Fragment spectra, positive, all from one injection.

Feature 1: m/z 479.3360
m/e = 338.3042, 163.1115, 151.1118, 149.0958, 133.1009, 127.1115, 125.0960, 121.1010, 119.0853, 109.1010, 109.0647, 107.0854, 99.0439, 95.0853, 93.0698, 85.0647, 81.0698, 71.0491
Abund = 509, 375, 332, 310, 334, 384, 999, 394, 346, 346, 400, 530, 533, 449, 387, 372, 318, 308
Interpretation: Best ion formula, uncertain: C28H47O6+. (p = 0.63). Retention 5.6 min.
Peak formulas, by exact mass: 71.0491: C4H7O+; 81.0698: C6H9+; 85.0647: C5H9O+; 93.0698: C7H9+; 95.0853: C7H11+; 99.0439: C5H7O2+; 107.0854: C8H11+; 109.0647: C7H9O+; 109.1010: C8H13+; 119.0853: C9H11+; 121.1010: C9H13+; 125.0960: C8H13O+; 127.1115: C8H15O+; 133.1009: C10H13+; 149.0958: C10H13O+; 151.1118: C10H15O+; 163.1115: C11H15O+

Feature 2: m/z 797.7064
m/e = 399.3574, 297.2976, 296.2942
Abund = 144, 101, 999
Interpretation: Ion formula C46H93N4O6+; adduct and structure open. Class: Carboxylic acids and derivatives. (p = 0.93). Retention 6.4 min.
Candidates for C23H46N2O3 [2M+H]+, with the chance of each: pendecamaine, CCCCCCCCCCCCCCCC(=O)NCCC[N+](C)(C)CC(=O)[O-] 30%; other 70%
Peak formulas, by exact mass: 296.2942: C19H38NO+; 399.3574: C23H47N2O3+

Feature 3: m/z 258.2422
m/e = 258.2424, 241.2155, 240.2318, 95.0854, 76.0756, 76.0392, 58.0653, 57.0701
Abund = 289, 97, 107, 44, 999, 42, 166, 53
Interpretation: Lauric isopropanolamide, C15H31NO2, [M+H]+, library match (level 2). SMILES C(NC(=O)CCCCCCCCCCC)C(C)O The spectrum does not place double bonds or branches. Compound class: Lipids and lipid-like molecules / Fatty Acyls. Retention 6.0 min.
Peak formulas, by exact mass: 57.0701: C4H9+; 58.0653: C3H8N+; 76.0756: C3H10NO+; 95.0854: C7H11+; 240.2318: C15H30NO+; 241.2155: C15H29O2+; 258.2424: C15H32NO2+ precursor

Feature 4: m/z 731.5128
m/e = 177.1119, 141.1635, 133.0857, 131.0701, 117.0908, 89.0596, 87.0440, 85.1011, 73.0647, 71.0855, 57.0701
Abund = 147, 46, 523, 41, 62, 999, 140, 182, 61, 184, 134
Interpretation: Ion formula C36H75O14+; adduct and structure open. Class: Organooxygen compounds. (p = 0.95). Retention 6.5 min.
Peak formulas, by exact mass: 57.0701: C4H9+; 71.0855: C5H11+; 73.0647: C4H9O+; 85.1011: C6H13+; 87.0440: C4H7O2+; 89.0596: C4H9O2+; 117.0908: C6H13O2+; 131.0701: C6H11O3+; 133.0857: C6H13O3+; 141.1635: C10H21+; 177.1119: C8H17O4+

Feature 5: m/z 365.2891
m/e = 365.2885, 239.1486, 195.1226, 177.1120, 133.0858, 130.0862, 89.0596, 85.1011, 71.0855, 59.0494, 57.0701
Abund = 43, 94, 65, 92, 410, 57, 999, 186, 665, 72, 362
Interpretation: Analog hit: 3,6,9,12-Tetraoxatetracosan-1-ol | CCCCCCCCCCCCOCCOCCOCCOCCO | [M+H]+ | delta +1.9793 | +O -CH2. That gives C19H40O6 ([M+H]+). The formula is firmer than the structure. Retention 6.1 min.
Peak formulas, by exact mass: 57.0701: C4H9+; 59.0494: C3H7O+; 71.0855: C5H11+; 85.1011: C6H13+; 89.0596: C4H9O2+; 133.0858: C6H13O3+; 177.1120: C8H17O4+; 195.1226: C8H19O5+; 365.2885: C19H41O6+ precursor

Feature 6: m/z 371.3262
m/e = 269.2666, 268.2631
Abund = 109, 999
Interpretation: Ion formula C21H43N2O3+; adduct and structure open. (p = 1.00). Retention 6.3 min.
Peak formulas, by exact mass: 268.2631: C17H34NO+

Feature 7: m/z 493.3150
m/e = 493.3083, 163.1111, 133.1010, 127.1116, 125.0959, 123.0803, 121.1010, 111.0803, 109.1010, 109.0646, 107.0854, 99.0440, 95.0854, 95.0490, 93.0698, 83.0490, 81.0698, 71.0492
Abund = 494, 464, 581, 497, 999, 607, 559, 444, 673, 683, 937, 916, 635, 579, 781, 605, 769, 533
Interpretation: Precursor ion composition C28H45O7+; no structure assigned. Retention 5.6 min.
Peak formulas, by exact mass: 71.0492: C4H7O+; 81.0698: C6H9+; 83.0490: C5H7O+; 93.0698: C7H9+; 95.0490: C6H7O+; 95.0854: C7H11+; 99.0440: C5H7O2+; 107.0854: C8H11+; 109.0646: C7H9O+; 109.1010: C8H13+; 111.0803: C7H11O+; 121.1010: C9H13+; 123.0803: C8H11O+; 125.0959: C8H13O+; 127.1116: C8H15O+; 133.1010: C10H13+; 163.1111: C11H15O+

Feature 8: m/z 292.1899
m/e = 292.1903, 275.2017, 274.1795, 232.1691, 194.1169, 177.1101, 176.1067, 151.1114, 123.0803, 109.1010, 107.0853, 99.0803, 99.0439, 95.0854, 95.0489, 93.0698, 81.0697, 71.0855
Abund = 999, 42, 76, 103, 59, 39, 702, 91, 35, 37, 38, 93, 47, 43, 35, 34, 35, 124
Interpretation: Best ion formula, uncertain: C17H26NO3+. (p = 0.68). Retention 5.7 min.
Peak formulas, by exact mass: 71.0855: C5H11+; 81.0697: C6H9+; 93.0698: C7H9+; 95.0489: C6H7O+; 95.0854: C7H11+; 99.0439: C5H7O2+; 99.0803: C6H11O+; 107.0853: C8H11+; 109.1010: C8H13+; 123.0803: C8H11O+; 151.1114: C10H15O+; 176.1067: C11H14NO+; 194.1169: C11H16NO2+; 232.1691: C15H22NO+; 274.1795: C17H24NO2+; 292.1903: C17H26NO3+ precursor

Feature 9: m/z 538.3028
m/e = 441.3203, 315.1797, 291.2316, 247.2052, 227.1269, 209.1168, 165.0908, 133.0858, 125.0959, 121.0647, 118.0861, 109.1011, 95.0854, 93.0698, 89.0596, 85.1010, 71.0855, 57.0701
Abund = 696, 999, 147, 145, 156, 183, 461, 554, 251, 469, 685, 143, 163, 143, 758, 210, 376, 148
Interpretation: Ion formula C25H48NO9S+; adduct and structure open. (p = 0.99). Retention 6.3 min.
Peak formulas, by exact mass: 57.0701: C4H9+; 71.0855: C5H11+; 85.1010: C6H13+; 89.0596: C4H9O2+; 93.0698: C7H9+; 95.0854: C7H11+; 109.1011: C8H13+; 121.0647: C8H9O+; 125.0959: C8H13O+; 133.0858: C6H13O3+; 165.0908: C10H13O2+; 209.1168: C12H17O3+; 227.1269: C12H19O4+; 247.2052: C17H27O+; 291.2316: C19H31O2+; 315.1797: C16H27O6+; 441.3203: C25H45O6+

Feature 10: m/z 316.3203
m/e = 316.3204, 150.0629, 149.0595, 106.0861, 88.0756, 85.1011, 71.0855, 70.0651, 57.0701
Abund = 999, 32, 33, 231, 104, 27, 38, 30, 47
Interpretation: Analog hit: 2,2'-(Tetradecylimino)diethanol | CCCCCCCCCCCCCCN(CCO)CCO | [M+H]+ | delta +14.0157 | +CH2. That gives C19H41NO2 ([M+H]+). The scaffold is a hypothesis. Retention 6.3 min.
Peak formulas, by exact mass: 57.0701: C4H9+; 70.0651: C4H8N+; 71.0855: C5H11+; 85.1011: C6H13+; 88.0756: C4H10NO+; 106.0861: C4H12NO2+; 316.3204: C19H42NO2+ precursor

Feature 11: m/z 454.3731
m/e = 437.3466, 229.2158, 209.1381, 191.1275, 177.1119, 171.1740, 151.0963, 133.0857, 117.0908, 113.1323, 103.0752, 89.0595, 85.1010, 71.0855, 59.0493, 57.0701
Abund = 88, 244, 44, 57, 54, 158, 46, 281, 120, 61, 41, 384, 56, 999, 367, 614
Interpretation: C23H52NO7+; most likely C23H48O7 as [M+NH4]+. No structure assigned. Class: Organooxygen compounds. (p = 0.99). Retention 6.8 min.
Candidates for C23H48O7 [M+NH4]+, with the chance of each: CCCCCCCCOCC(C)OCC(C)OCC(C)OCCOCCOCCO (in silico) 18%; other 82%
Peak formulas, by exact mass: 57.0701: C4H9+; 59.0493: C3H7O+; 71.0855: C5H11+; 85.1010: C6H13+; 89.0595: C4H9O2+; 103.0752: C5H11O2+; 113.1323: C8H17+; 117.0908: C6H13O2+; 133.0857: C6H13O3+; 151.0963: C6H15O4+; 171.1740: C11H23O+; 177.1119: C8H17O4+; 191.1275: C9H19O4+; 209.1381: C9H21O5+; 229.2158: C14H29O2+; 437.3466: C23H49O7+

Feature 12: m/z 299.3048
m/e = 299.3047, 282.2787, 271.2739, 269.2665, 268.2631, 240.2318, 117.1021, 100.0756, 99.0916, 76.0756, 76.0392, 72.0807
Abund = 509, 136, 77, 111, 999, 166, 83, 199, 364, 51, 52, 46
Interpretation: C18H39N2O+; most likely C18H38N2O as [M+H]+. No structure assigned. (p = 0.95). Retention 6.0 min.
Candidates for C18H38N2O [M+H]+, with the chance of each: N-[3-(methylamino)propyl]tetradecanamide, CCCCCCCCCCCCCC(=O)NCCCNC 18%; other 82%
Peak formulas, by exact mass: 72.0807: C4H10N+; 76.0756: C3H10NO+; 99.0916: C5H11N2+; 100.0756: C5H10NO+; 117.1021: C5H13N2O+; 240.2318: C15H30NO+; 268.2631: C17H34NO+; 271.2739: C16H35N2O+; 282.2787: C18H36NO+; 299.3047: C18H39N2O+ precursor

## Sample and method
Source given for the study: built environment
Acquired on: Q Exactive
Material: metal surface swab
Method: C18 positive ESI Q Exactive Plus
Extract: 50% ethanol
Surface location: garbage_can
Setting: office building
Dataset: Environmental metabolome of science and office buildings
Tags: built environment
